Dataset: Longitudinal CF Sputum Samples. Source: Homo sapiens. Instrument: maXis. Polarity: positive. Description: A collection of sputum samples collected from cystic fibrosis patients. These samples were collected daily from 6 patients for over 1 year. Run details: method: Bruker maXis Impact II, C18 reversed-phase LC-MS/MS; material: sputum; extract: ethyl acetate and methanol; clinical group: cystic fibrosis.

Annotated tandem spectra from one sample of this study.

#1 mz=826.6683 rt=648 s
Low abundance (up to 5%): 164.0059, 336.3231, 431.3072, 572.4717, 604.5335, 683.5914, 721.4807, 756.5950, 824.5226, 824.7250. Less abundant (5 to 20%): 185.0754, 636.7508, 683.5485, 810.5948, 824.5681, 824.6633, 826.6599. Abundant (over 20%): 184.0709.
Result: ether phosphatidylcholine; PC O-40:3; C48H92NO7P; [M+H]+.
Annotated peaks: 826.6599: C48H93NO7P+ (precursor); 756.5950: C43H83NO7P+ loss of C5H10; 336.3231: C22H42NO+

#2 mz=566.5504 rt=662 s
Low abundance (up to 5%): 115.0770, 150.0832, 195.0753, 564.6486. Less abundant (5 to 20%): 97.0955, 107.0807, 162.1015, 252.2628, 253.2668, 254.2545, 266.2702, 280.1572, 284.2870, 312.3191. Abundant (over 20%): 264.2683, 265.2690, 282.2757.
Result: Lipid: Cer 18:1;O2/18:0 (C36H71NO3, [M+H]+).
Annotated peaks: 264.2683: C18H34N+

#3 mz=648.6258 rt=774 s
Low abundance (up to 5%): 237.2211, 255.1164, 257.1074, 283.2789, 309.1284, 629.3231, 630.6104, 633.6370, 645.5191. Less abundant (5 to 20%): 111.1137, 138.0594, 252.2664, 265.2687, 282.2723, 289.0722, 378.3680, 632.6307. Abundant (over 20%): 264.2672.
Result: Ion C42H82NO3+, likely [M+H]+ of C42H81NO3; structure open. Likely class: Sphingolipids. Confidence 0.96.
Annotated peaks: 264.2672: C18H34N+; 252.2664: C17H34N+; 237.2211: C16H29O+

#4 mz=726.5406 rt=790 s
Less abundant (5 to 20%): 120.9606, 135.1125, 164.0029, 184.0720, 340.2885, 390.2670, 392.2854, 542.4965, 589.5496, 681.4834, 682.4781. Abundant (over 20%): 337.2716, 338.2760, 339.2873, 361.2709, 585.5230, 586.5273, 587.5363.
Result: Ion formula C41H77NO7P+; adduct and structure open. Likely class: Glycerophospholipids. Confidence 0.99.
Annotated peaks: 682.4781: C38H69NO7P+ loss of C3H8; 681.4834: C39H70O7P+ loss of C2H7N; 587.5363: C39H71O3+; 585.5230: C39H69O3+; 361.2709: C23H37O3+; 339.2873: C21H39O3+; 337.2716: C21H37O3+

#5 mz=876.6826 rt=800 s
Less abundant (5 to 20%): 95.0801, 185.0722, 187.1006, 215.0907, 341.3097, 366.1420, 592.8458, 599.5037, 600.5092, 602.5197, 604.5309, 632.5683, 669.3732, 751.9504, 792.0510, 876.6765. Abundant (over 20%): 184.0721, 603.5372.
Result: Level 3: PC O-44:6 | C52H94NO7P | [M+H]+. Only the total of carbons and double bonds is known.
Annotated peaks: 876.6765: C52H95NO7P+ (precursor); 632.5683: C37H79NO4P+; 604.5309: C38H70NO4+; 603.5372: C39H71O4+; 600.5092: C35H71NO4P+; 599.5037: C39H67O4+
